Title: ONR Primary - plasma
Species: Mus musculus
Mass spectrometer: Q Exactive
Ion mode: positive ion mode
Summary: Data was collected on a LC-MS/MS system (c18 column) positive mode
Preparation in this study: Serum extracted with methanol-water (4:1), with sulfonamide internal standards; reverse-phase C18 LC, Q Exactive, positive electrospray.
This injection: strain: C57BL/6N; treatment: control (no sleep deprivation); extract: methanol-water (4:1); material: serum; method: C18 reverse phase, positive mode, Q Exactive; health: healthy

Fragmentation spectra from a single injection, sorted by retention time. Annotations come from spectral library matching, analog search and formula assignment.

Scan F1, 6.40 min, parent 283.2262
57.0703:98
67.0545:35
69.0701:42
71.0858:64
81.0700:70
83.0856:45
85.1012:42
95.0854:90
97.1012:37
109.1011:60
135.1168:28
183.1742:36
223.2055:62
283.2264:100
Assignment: The ion is C17H31O3+. Estimated probability 0.99.
Peak assignments: m/z 283.2264 C17H31O3+ (precursor); m/z 223.2055 C15H27O+ loss of C2H4O2; m/z 183.1742 C12H23O+; m/z 135.1168 C10H15+; m/z 109.1011 C8H13+; m/z 97.1012 C7H13+; m/z 95.0854 C7H11+; m/z 85.1012 C6H13+; m/z 83.0856 C6H11+; m/z 81.0700 C6H9+; m/z 71.0858 C5H11+; m/z 69.0701 C5H9+; m/z 67.0545 C5H7+; m/z 57.0703 C4H9+

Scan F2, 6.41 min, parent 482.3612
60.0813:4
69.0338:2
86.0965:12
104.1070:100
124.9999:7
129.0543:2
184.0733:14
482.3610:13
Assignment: [M+H]+ of LPC O-16:0, C24H52NO6P; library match, given at the level the spectrum supports. Branching and the place of the chain on the backbone are not determined. (ether lysophosphatidylcholine).
Peak assignments: m/z 482.3610 C24H53NO6P+ (precursor); m/z 184.0733 C5H15NO4P+; m/z 124.9999 C2H6O4P+; m/z 104.1070 C5H14NO+; m/z 86.0965 C5H12N+; m/z 60.0813 C3H10N+

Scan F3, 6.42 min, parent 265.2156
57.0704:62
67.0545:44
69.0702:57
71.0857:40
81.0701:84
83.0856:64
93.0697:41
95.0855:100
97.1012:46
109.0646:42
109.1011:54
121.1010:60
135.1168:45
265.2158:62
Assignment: The ion is C17H29O2+. Class: Fatty Acyls. Estimated probability 1.00.
Peak assignments: m/z 265.2158 C17H29O2+ (precursor); m/z 135.1168 C10H15+; m/z 121.1010 C9H13+; m/z 109.1011 C8H13+; m/z 109.0646 C7H9O+; m/z 97.1012 C7H13+; m/z 95.0855 C7H11+; m/z 93.0697 C7H9+; m/z 83.0856 C6H11+; m/z 81.0701 C6H9+; m/z 71.0857 C5H11+; m/z 69.0702 C5H9+; m/z 67.0545 C5H7+; m/z 57.0704 C4H9+

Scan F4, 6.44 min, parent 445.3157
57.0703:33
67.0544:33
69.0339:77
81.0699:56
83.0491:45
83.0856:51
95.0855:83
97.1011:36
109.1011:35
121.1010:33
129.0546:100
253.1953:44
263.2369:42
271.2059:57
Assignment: The ion is C24H45O7+. Estimated probability 0.91.
Peak assignments: m/z 263.2369 C18H31O+; m/z 129.0546 C6H9O3+; m/z 121.1010 C9H13+; m/z 109.1011 C8H13+; m/z 97.1011 C7H13+; m/z 95.0855 C7H11+; m/z 83.0856 C6H11+; m/z 83.0491 C5H7O+; m/z 81.0699 C6H9+; m/z 69.0339 C4H5O+; m/z 67.0544 C5H7+; m/z 57.0703 C4H9+

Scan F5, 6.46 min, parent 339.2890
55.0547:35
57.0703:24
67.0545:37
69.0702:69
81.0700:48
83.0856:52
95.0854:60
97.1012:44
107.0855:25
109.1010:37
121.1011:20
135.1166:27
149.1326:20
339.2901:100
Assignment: The ion is C21H39O3+. Class: Glycerolipids. May be an in-source fragment. Estimated probability 1.00.
Peak assignments: m/z 339.2901 C21H39O3+ (precursor); m/z 149.1326 C11H17+; m/z 135.1166 C10H15+; m/z 121.1011 C9H13+; m/z 109.1010 C8H13+; m/z 107.0855 C8H11+; m/z 97.1012 C7H13+; m/z 95.0854 C7H11+; m/z 83.0856 C6H11+; m/z 81.0700 C6H9+; m/z 69.0702 C5H9+; m/z 67.0545 C5H7+; m/z 57.0703 C4H9+; m/z 55.0547 C4H7+

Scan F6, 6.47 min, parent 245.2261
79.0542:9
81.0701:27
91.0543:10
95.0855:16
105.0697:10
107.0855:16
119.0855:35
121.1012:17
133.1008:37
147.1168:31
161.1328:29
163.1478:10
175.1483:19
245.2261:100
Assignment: The ion is C18H29+. Estimated probability 1.00.
Peak assignments: m/z 245.2261 C18H29+ (precursor); m/z 175.1483 C13H19+ loss of C5H10; m/z 163.1478 C12H19+ loss of C6H10; m/z 161.1328 C12H17+ loss of C6H12; m/z 147.1168 C11H15+ loss of C7H14; m/z 133.1008 C10H13+; m/z 121.1012 C9H13+; m/z 119.0855 C9H11+; m/z 107.0855 C8H11+; m/z 105.0697 C8H9+; m/z 95.0855 C7H11+; m/z 91.0543 C7H7+; m/z 81.0701 C6H9+; m/z 79.0542 C6H7+

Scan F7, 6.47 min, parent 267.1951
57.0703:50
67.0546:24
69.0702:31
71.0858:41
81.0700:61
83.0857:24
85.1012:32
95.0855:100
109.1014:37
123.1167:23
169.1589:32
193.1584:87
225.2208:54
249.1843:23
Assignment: The ion is C16H27O3+. Estimated probability 0.90.
Peak assignments: m/z 249.1843 C16H25O2+ loss of H2O; m/z 193.1584 C13H21O+ loss of C3H6O2; m/z 169.1589 C11H21O+ loss of C5H6O2; m/z 123.1167 C9H15+; m/z 109.1014 C8H13+; m/z 95.0855 C7H11+; m/z 85.1012 C6H13+; m/z 83.0857 C6H11+; m/z 81.0700 C6H9+; m/z 71.0858 C5H11+; m/z 69.0702 C5H9+; m/z 67.0546 C5H7+; m/z 57.0703 C4H9+
Structure candidates for C16H26O3 [M+H]+, most likely first: 3-[(E)-dodec-1-enyl]oxolane-2,5-dione, CCCCCCCCCCC=CC1CC(=O)OC1=O 5%; CCCCCCCCCCC(=O)OCc1ccco1 (in silico) 4%; none of these 91%

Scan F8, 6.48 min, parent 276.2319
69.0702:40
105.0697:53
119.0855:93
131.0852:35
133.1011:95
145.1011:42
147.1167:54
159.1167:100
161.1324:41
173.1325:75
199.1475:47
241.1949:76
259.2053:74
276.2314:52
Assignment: Tentative composition C18H30NO+. Estimated probability 0.78.
Peak assignments: m/z 276.2314 C18H30NO+ (precursor); m/z 259.2053 C18H27O+ loss of NH3; m/z 241.1949 C18H25+ loss of H2O + NH3; m/z 199.1475 C15H19+ loss of C3H11NO; m/z 173.1325 C13H17+; m/z 161.1324 C12H17+; m/z 159.1167 C12H15+; m/z 147.1167 C11H15+; m/z 145.1011 C11H13+; m/z 133.1011 C10H13+; m/z 131.0852 C10H11+; m/z 119.0855 C9H11+; m/z 105.0697 C8H9+; m/z 69.0702 C5H9+

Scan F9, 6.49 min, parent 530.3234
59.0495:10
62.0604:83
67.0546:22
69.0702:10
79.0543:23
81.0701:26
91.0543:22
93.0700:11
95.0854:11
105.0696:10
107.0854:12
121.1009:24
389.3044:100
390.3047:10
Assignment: Lipid: LPE 22:4 (C27H48NO7P, [M+H]+).
Peak assignments: m/z 389.3044 C25H41O3+; m/z 121.1009 C9H13+; m/z 107.0854 C8H11+; m/z 105.0696 C8H9+; m/z 95.0854 C7H11+; m/z 93.0700 C7H9+; m/z 91.0543 C7H7+; m/z 81.0701 C6H9+; m/z 79.0543 C6H7+; m/z 69.0702 C5H9+; m/z 67.0546 C5H7+; m/z 62.0604 C2H8NO+; m/z 59.0495 C3H7O+

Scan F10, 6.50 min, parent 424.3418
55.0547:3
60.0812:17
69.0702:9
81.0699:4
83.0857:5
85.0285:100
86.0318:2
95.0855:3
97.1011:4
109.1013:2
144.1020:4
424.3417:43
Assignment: The ion is C25H46NO4+. Class: Fatty Acyls. Estimated probability 1.00.
Peak assignments: m/z 424.3417 C25H46NO4+ (precursor); m/z 144.1020 C7H14NO2+; m/z 97.1011 C7H13+; m/z 85.0285 C4H5O2+; m/z 83.0857 C6H11+; m/z 69.0702 C5H9+; m/z 60.0812 C3H10N+

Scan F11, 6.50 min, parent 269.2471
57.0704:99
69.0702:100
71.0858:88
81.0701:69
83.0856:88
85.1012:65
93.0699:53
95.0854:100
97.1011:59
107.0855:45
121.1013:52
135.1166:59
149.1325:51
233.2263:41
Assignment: The ion is C17H33O2+. Class: Fatty Acyls. Estimated probability 1.00.
Peak assignments: m/z 233.2263 C17H29+ loss of 2 H2O; m/z 135.1166 C10H15+; m/z 121.1013 C9H13+; m/z 107.0855 C8H11+; m/z 97.1011 C7H13+; m/z 95.0854 C7H11+; m/z 93.0699 C7H9+; m/z 85.1012 C6H13+; m/z 83.0856 C6H11+; m/z 81.0701 C6H9+; m/z 71.0858 C5H11+; m/z 69.0702 C5H9+; m/z 57.0704 C4H9+
Structure candidates for C17H34O3 [M+H-H2O]+, most likely first: methyl 7-hydroxyhexadecanoate, CCCCCCCCCC(O)CCCCCC(=O)OC 7%; methyl 10-hydroxyhexadecanoate, CCCCCCC(O)CCCCCCCCC(=O)OC 7%; methyl 8-hydroxyhexadecanoate, CCCCCCCCC(O)CCCCCCC(=O)OC 6%; methyl 6-hydroxyhexadecanoate, CCCCCCCCCCC(O)CCCCC(=O)OC 5%; methyl 9-hydroxyhexadecanoate, CCCCCCCC(O)CCCCCCCC(=O)OC 3%; none of these 72%

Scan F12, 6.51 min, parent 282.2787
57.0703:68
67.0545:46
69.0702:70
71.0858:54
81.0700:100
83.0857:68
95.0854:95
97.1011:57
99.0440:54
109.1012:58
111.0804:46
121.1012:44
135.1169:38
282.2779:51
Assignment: The ion is C18H36NO+. Estimated probability 1.00.
Peak assignments: m/z 282.2779 C18H36NO+ (precursor); m/z 135.1169 C10H15+; m/z 121.1012 C9H13+; m/z 111.0804 C7H11O+; m/z 109.1012 C8H13+; m/z 97.1011 C7H13+; m/z 95.0854 C7H11+; m/z 83.0857 C6H11+; m/z 81.0700 C6H9+; m/z 71.0858 C5H11+; m/z 69.0702 C5H9+; m/z 67.0545 C5H7+; m/z 57.0703 C4H9+

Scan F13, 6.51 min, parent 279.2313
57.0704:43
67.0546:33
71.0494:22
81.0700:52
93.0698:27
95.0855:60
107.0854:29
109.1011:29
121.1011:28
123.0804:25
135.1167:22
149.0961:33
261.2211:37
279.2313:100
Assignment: The ion is C18H31O2+. Class: Fatty Acyls. Estimated probability 1.00.
Peak assignments: m/z 279.2313 C18H31O2+ (precursor); m/z 261.2211 C18H29O+ loss of H2O; m/z 149.0961 C10H13O+; m/z 135.1167 C10H15+; m/z 123.0804 C8H11O+; m/z 121.1011 C9H13+; m/z 109.1011 C8H13+; m/z 107.0854 C8H11+; m/z 95.0855 C7H11+; m/z 93.0698 C7H9+; m/z 81.0700 C6H9+; m/z 71.0494 C4H7O+; m/z 67.0546 C5H7+; m/z 57.0704 C4H9+

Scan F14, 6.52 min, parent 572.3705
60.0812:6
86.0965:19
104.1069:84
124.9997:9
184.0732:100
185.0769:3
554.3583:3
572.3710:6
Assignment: Level 3: LPC 22:4 | C30H54NO7P | [M+H]+.
Peak assignments: m/z 572.3710 C30H55NO7P+ (precursor); m/z 184.0732 C5H15NO4P+; m/z 124.9997 C2H6O4P+; m/z 104.1069 C5H14NO+; m/z 86.0965 C5H12N+; m/z 60.0812 C3H10N+

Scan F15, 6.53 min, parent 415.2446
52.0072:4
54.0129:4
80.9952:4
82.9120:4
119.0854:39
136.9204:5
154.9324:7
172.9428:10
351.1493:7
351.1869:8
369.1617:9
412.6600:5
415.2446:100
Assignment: No annotation.

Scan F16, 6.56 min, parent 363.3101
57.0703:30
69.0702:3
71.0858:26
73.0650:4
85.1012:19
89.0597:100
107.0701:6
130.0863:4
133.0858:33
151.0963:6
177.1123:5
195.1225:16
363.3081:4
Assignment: [M+H]+ of 3,6,9,12-Tetraoxatetracosan-1-ol (C20H42O5); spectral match. CCCCCCCCCCCCOCCOCCOCCOCCO Branching and double-bond position are not determined by this spectrum.
Peak assignments: m/z 363.3081 C20H43O5+ (precursor); m/z 195.1225 C8H19O5+; m/z 151.0963 C6H15O4+; m/z 107.0701 C4H11O3+; m/z 85.1012 C6H13+; m/z 73.0650 C4H9O+; m/z 71.0858 C5H11+; m/z 69.0702 C5H9+; m/z 57.0703 C4H9+

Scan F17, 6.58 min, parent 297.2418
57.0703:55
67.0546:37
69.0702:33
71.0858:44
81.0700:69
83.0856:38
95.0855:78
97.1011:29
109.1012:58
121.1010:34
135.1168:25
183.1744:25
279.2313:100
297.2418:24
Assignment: The ion is C18H33O3+. Estimated probability 1.00.
Peak assignments: m/z 297.2418 C18H33O3+ (precursor); m/z 279.2313 C18H31O2+ loss of H2O; m/z 183.1744 C12H23O+; m/z 135.1168 C10H15+; m/z 121.1010 C9H13+; m/z 109.1012 C8H13+; m/z 97.1011 C7H13+; m/z 95.0855 C7H11+; m/z 83.0856 C6H11+; m/z 81.0700 C6H9+; m/z 71.0858 C5H11+; m/z 69.0702 C5H9+; m/z 67.0546 C5H7+; m/z 57.0703 C4H9+

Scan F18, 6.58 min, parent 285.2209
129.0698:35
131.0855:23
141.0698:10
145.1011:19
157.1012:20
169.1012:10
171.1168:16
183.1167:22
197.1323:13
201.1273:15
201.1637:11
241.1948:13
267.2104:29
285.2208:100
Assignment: The ion is C20H29O+. Estimated probability 1.00.
Peak assignments: m/z 285.2208 C20H29O+ (precursor); m/z 267.2104 C20H27+ loss of H2O; m/z 241.1948 C18H25+ loss of C2H4O; m/z 201.1637 C15H21+ loss of C5H8O; m/z 201.1273 C14H17O+ loss of C6H12; m/z 197.1323 C15H17+ loss of C5H12O; m/z 183.1167 C14H15+; m/z 171.1168 C13H15+; m/z 169.1012 C13H13+; m/z 157.1012 C12H13+; m/z 145.1011 C11H13+; m/z 141.0698 C11H9+; m/z 131.0855 C10H11+; m/z 129.0698 C10H9+

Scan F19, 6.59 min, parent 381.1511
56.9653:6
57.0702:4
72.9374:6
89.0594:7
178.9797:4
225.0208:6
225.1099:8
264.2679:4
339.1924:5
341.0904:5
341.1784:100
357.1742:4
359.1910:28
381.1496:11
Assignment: No confident match or formula.

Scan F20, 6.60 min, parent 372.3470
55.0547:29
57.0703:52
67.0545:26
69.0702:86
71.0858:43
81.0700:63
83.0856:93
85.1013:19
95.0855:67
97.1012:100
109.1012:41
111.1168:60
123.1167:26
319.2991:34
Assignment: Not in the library, but it fragments like FA 22:1 amide offset by +34.0055 = +H2O2. So [M+H]+ of C22H45NO3. The scaffold is a hypothesis.
Peak assignments: m/z 123.1167 C9H15+; m/z 111.1168 C8H15+; m/z 109.1012 C8H13+; m/z 97.1012 C7H13+; m/z 95.0855 C7H11+; m/z 85.1013 C6H13+; m/z 83.0856 C6H11+; m/z 81.0700 C6H9+; m/z 71.0858 C5H11+; m/z 69.0702 C5H9+; m/z 67.0545 C5H7+; m/z 57.0703 C4H9+; m/z 55.0547 C4H7+

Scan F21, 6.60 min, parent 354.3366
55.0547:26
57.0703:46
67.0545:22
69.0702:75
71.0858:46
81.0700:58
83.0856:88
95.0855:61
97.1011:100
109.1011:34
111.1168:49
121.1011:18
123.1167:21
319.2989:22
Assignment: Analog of FA 22:1 amide; mass difference +15.9949, +O. That gives C22H43NO2 ([M+H]+). Reads as an extra oxygen (hydroxylated or oxidized form). Treat the relationship as a lead only.
Peak assignments: m/z 319.2989 C22H39O+ loss of H2O + NH3; m/z 123.1167 C9H15+; m/z 121.1011 C9H13+; m/z 111.1168 C8H15+; m/z 109.1011 C8H13+; m/z 97.1011 C7H13+; m/z 95.0855 C7H11+; m/z 83.0856 C6H11+; m/z 81.0700 C6H9+; m/z 71.0858 C5H11+; m/z 69.0702 C5H9+; m/z 67.0545 C5H7+; m/z 57.0703 C4H9+; m/z 55.0547 C4H7+

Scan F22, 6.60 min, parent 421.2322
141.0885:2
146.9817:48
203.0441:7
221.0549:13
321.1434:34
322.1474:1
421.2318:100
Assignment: Ion C18H39NaO7P+, likely [M+Na]+ of C18H39O7P; structure open. Class: Organic phosphoric acids and derivatives. Estimated probability 1.00.
Peak assignments: m/z 421.2318 C18H39NaO7P+ (precursor); m/z 321.1434 C12H27NaO6P+; m/z 221.0549 C6H15NaO5P+; m/z 203.0441 C6H13NaO4P+; m/z 146.9817 C2H5NaO4P+; m/z 141.0885 C6H14NaO2+
Structure candidates for C18H39O7P [M+Na]+, most likely first: Tri(butoxyethyl)phosphate, CCCCOCCOP(=O)(OCCOCCCC)OCCOCCCC 17%; none of these 83%

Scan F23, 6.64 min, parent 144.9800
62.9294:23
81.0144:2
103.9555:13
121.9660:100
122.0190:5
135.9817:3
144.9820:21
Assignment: Unassigned.

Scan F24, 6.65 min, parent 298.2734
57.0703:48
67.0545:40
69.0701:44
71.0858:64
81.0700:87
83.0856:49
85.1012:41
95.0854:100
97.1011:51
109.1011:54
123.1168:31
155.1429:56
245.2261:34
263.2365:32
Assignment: The ion is C18H36NO2+. Estimated probability 1.00.
Peak assignments: m/z 263.2365 C18H31O+ loss of H2O + NH3; m/z 245.2261 C18H29+ loss of 2 H2O + NH3; m/z 155.1429 C10H19O+; m/z 123.1168 C9H15+; m/z 109.1011 C8H13+; m/z 97.1011 C7H13+; m/z 95.0854 C7H11+; m/z 85.1012 C6H13+; m/z 83.0856 C6H11+; m/z 81.0700 C6H9+; m/z 71.0858 C5H11+; m/z 69.0701 C5H9+; m/z 67.0545 C5H7+; m/z 57.0703 C4H9+

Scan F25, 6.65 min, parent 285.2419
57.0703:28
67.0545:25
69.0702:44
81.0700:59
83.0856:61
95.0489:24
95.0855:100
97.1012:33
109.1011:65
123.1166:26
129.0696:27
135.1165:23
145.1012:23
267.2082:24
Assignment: The ion is C17H33O3+. Estimated probability 0.99.
Peak assignments: m/z 145.1012 C11H13+; m/z 135.1165 C10H15+; m/z 123.1166 C9H15+; m/z 109.1011 C8H13+; m/z 97.1012 C7H13+; m/z 95.0855 C7H11+; m/z 95.0489 C6H7O+; m/z 83.0856 C6H11+; m/z 81.0700 C6H9+; m/z 69.0702 C5H9+; m/z 67.0545 C5H7+; m/z 57.0703 C4H9+

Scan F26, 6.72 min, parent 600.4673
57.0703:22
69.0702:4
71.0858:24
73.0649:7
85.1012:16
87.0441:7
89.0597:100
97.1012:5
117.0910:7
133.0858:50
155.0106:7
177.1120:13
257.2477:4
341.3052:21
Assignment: Putatively Polidocanol (C30H62O10, [M+NH4]+): CCCCCCCCCCCCOCCOCCOCCOCCOCCOCCOCCOCCOCCO Branching and double-bond position are not determined by this spectrum. Class: Organic oxygen compounds / Organooxygen compounds.
Peak assignments: m/z 257.2477 C16H33O2+; m/z 177.1120 C8H17O4+; m/z 133.0858 C6H13O3+; m/z 117.0910 C6H13O2+; m/z 97.1012 C7H13+; m/z 89.0597 C4H9O2+; m/z 87.0441 C4H7O2+; m/z 85.1012 C6H13+; m/z 73.0649 C4H9O+; m/z 71.0858 C5H11+; m/z 69.0702 C5H9+; m/z 57.0703 C4H9+

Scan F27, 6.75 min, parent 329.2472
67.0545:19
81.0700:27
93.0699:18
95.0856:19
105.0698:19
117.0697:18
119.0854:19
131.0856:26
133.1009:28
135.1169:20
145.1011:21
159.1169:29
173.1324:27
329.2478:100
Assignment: The ion is C22H33O2+. Estimated probability 1.00.
Peak assignments: m/z 329.2478 C22H33O2+ (precursor); m/z 173.1324 C13H17+; m/z 159.1169 C12H15+; m/z 145.1011 C11H13+; m/z 135.1169 C10H15+; m/z 133.1009 C10H13+; m/z 131.0856 C10H11+; m/z 119.0854 C9H11+; m/z 117.0697 C9H9+; m/z 105.0698 C8H9+; m/z 95.0856 C7H11+; m/z 93.0699 C7H9+; m/z 81.0700 C6H9+; m/z 67.0545 C5H7+

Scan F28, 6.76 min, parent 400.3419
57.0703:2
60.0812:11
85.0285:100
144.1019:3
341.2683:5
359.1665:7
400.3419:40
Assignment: The ion is C23H46NO4+. Class: Fatty Acyls. Estimated probability 1.00.
Peak assignments: m/z 400.3419 C23H46NO4+ (precursor); m/z 341.2683 C20H37O4+ loss of C3H9N; m/z 85.0285 C4H5O2+; m/z 60.0812 C3H10N+

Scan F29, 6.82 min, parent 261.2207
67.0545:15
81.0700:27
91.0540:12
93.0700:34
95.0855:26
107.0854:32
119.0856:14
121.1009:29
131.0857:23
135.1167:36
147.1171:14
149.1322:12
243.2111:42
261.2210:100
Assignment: The ion is C18H29O+. Estimated probability 1.00.
Peak assignments: m/z 261.2210 C18H29O+ (precursor); m/z 243.2111 C18H27+ loss of H2O; m/z 149.1322 C11H17+; m/z 147.1171 C11H15+; m/z 135.1167 C10H15+; m/z 131.0857 C10H11+; m/z 121.1009 C9H13+; m/z 119.0856 C9H11+; m/z 107.0854 C8H11+; m/z 95.0855 C7H11+; m/z 93.0700 C7H9+; m/z 91.0540 C7H7+; m/z 81.0700 C6H9+; m/z 67.0545 C5H7+

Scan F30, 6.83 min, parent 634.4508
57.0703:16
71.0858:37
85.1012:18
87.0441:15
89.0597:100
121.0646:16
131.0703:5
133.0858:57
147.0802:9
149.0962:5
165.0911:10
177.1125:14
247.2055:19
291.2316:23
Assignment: Nonoxynol-9, C33H60O10, [M+NH4]+, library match (level 2). SMILES CCCCCCCCCc1ccc(OCCOCCOCCOCCOCCOCCOCCOCCOCCO)cc1 Stereochemistry is not determined. (Benzenoids > Phenol ethers).
Peak assignments: m/z 291.2316 C19H31O2+ (*CCOCCOc1ccc(CCCCCCCCC)cc1); m/z 247.2055 C17H27O+ (*CCOc1ccc(CCCCCCCCC)cc1); m/z 177.1125 C8H17O4+ (*CCOCCOCCOCCO); m/z 165.0911 C10H13O2+; m/z 149.0962 C10H13O+; m/z 147.0802 C10H11O+; m/z 133.0858 C6H13O3+ (*CCOCCOCCO); m/z 131.0703 C6H11O3+; m/z 121.0646 C8H9O+; m/z 89.0597 C4H9O2+ (*CCOCCO); m/z 87.0441 C4H7O2+; m/z 85.1012 C6H13+ (*CCCCCC); m/z 71.0858 C5H11+ (*CCCCC); m/z 57.0703 C4H9+ (*CCCC)
